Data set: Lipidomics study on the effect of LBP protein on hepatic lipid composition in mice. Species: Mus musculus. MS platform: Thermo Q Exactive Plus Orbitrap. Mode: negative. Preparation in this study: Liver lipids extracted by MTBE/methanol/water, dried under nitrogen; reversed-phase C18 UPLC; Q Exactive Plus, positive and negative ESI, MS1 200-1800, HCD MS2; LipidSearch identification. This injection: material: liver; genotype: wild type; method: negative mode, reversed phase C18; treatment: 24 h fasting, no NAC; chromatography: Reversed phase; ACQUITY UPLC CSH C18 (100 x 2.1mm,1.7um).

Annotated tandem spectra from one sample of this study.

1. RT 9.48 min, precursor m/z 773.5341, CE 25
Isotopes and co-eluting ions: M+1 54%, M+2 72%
• '106.061': 45
• '152.995': 73 <C3H6O5P->
• '160.892': 92
• '179.001': 43
• '231.008': 49
• '255.233': 72 <C16H31O2->
• '279.233': 551 <C18H31O2->
• '281.249': 112 <C18H33O2->
• '283.269': 256
• '284.244': 86
• '307.262': 227
• '327.233': 298 <C22H31O2->
• '328.237': 165
• '462.296': 58
• '463.297': 84
• '506.746': 45
• '773.532': 999 <C42H78O10P- precursor>
Call: Lipid: PG 36:2 (C42H79O10P, [M-H]-). Only the total of carbons and double bonds is known.

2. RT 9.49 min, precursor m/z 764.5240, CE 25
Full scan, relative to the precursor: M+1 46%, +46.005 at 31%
• '140.011': 70 <C2H7NO4P->
• '196.037': 57 <C5H11NO5P->
• '231.212': 36
• '255.233': 564 <C16H31O2->
• '257.227': 40
• '259.243': 31
• '281.249': 161 <C18H33O2->
• '283.265': 115
• '285.259': 234 <C21H33->
• '301.217': 208 <C20H29O2->
• '303.233': 340 <C20H31O2->
• '329.249': 999 <C22H33O2->
• '452.278': 132 <C21H43NO7P->
• '764.524': 610 <C43H75NO8P- precursor>
Call: Fragments are those of a phosphatidylethanolamine. Mass fits PE 16:0_22:5, C43H76NO8P, as [M-H]-.

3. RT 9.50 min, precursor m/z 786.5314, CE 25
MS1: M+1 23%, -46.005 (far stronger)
• '78.958': 182 <O3P->
• '104.070': 41
• '110.951': 58
• '152.995': 450 <C3H6O5P->
• '154.189': 40
• '171.005': 41
• '228.956': 80
• '279.232': 568 <C18H31O2->
• '281.249': 110 <C18H33O2->
• '283.265': 993 <C18H35O2->
• '301.232': 49
• '327.232': 79 <C22H31O2->
• '415.227': 168 <C28H31O3->
• '417.242': 58 <C28H33O3->
• '419.257': 658 <C21H40O6P->
• '437.269': 292 <C24H40NO4P-•>
• '699.496': 999 <C39H72O8P- loss of C3H5NO2>
• '726.543': 87
• '786.528': 353 <C42H77NO10P- precursor>
Call: Fragments are those of a phosphatidylserine. Mass fits PS 18:0_18:2, C42H78NO10P, as [M-H]-.

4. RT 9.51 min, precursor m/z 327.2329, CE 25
• '224.158': 103 <C17H20-•>
• '283.243': 698 <C21H31- loss of CO2>
• '301.204': 126
• '301.238': 228
• '327.231': 999 <C22H31O2- precursor>
Call: The ion is C22H31O2-. Possibly formed in the source. Confidence 1.00.

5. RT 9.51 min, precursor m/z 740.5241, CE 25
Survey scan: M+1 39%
• '140.011': 53 <C2H7NO4P->
• '196.038': 44 <C5H11NO5P->
• '255.233': 345 <C16H31O2->
• '277.217': 387 <C18H29O2->
• '279.233': 846 <C18H31O2->
• '281.248': 315 <C18H33O2->
• '283.264': 120 <C18H35O2->
• '304.236': 36
• '305.248': 999 <C20H33O2->
• '452.278': 59 <C21H43NO7P->
• '478.293': 39
• '740.523': 607 <C41H75NO8P- precursor>
Call: Lipid: PE 36:3 (C41H76NO8P, [M-H]-).

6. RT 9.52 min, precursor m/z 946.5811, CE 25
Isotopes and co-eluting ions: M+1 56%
• '112.985': 999 <C2H2NaO4->
Call: The ion is C50H86NNaO12P-. Another ion of the same compound would help confirm this. Confidence 0.91.

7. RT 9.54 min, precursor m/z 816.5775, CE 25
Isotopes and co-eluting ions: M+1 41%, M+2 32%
• '168.043': 62 <C4H11NO4P->
• '269.249': 301 <C17H33O2->
• '270.252': 203
• '279.233': 960 <C18H31O2->
• '280.236': 636
• '281.250': 41
• '282.253': 32
• '301.230': 96
• '303.232': 81 <C20H31O2->
• '304.236': 75
• '329.249': 115 <C22H33O2->
• '330.252': 97
• '494.325': 58 <C24H49NO7P->
• '495.331': 55 <C28H47O7->
• '749.534': 209 <C40H78O10P- loss of C4H5N>
• '756.554': 40 <C42H79NO8P- loss of C2H4O2>
• '757.559': 999
Call: Lipid: PC 17:0_18:2 (C43H82NO8P, [M+HCOO]-).

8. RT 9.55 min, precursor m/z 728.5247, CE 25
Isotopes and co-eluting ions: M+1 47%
• '267.233': 150 <C17H31O2->
• '269.249': 286 <C17H33O2->
• '279.233': 999 <C18H31O2->
• '281.249': 120 <C18H33O2->
• '301.220': 63
• '466.287': 52
• '728.534': 403
Call: [M-H]- of PE 35:2, C40H76NO8P (rule-based lipid annotation). Sum composition; the individual chains are not resolved.

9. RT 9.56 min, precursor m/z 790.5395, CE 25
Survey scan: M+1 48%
• '140.011': 65 <C2H7NO4P->
• '196.037': 56 <C5H11NO5P->
• '231.211': 45
• '255.233': 30
• '281.249': 522 <C18H33O2->
• '283.238': 43
• '283.270': 142
• '285.259': 217 <C21H33->
• '301.219': 32
• '303.233': 152 <C20H31O2->
• '327.233': 251 <C22H31O2->
• '329.248': 999 <C22H33O2->
• '478.294': 125 <C23H45NO7P->
• '480.312': 50 <C30H42NO4->
• '722.515': 58 <C41H73NO7P- loss of C4H4O>
• '790.539': 500 <C45H77NO8P- precursor>
Call: Head-group and chain ions give phosphatidylethanolamine: PE 18:1_22:5, C45H78NO8P, [M-H]-.

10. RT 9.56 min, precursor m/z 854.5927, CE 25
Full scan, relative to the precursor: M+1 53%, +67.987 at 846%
• '168.042': 43 <C4H11NO4P->
• '224.069': 33
• '255.233': 346 <C16H31O2->
• '259.244': 37
• '281.249': 87 <C18H33O2->
• '283.264': 222 <C18H35O2->
• '303.233': 626 <C20H31O2->
• '305.248': 215 <C20H33O2->
• '331.264': 922 <C22H35O2->
• '480.310': 63 <C23H47NO7P->
• '508.343': 63
• '794.571': 999 <C45H81NO8P- loss of C2H4O2>
Call: [M+HCOO]- of PC 38:4, C46H84NO8P (rule-based lipid annotation).

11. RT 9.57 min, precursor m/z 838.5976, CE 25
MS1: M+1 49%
• '78.958': 81
• '152.995': 199
• '259.242': 53 <C19H31->
• '283.265': 333 <C18H35O2->
• '284.268': 73
• '301.227': 107
• '303.233': 999 <C20H31O2->
• '329.248': 86 <C22H33O2->
• '330.250': 35
• '331.263': 122 <C22H35O2->
• '419.256': 222 <C21H40O6P->
• '420.260': 60
• '421.264': 38
• '437.266': 90 <C21H42O7P->
• '467.256': 46 <C25H40O6P->
• '474.334': 48 <C25H49NO5P->
• '492.346': 166 <C25H51NO6P->
• '751.522': 359
• '778.576': 800 <C45H81NO7P- loss of C2H4O2>
• '806.391': 76
Call: Likely formula C46H84NO7P ([M+HCOO]-, ion C47H85NO9P-). Class: Glycerophospholipids. Confidence 0.91.

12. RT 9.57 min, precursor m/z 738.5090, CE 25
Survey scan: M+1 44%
• '140.011': 33
• '255.233': 387 <C16H31O2->
• '259.243': 59 <C19H31->
• '303.233': 999 <C20H31O2->
• '452.278': 99 <C21H43NO7P->
• '738.508': 277 <C41H73NO8P- precursor>
Call: Level 3: PE 16:0_20:4 | C41H74NO8P | [M-H]-.
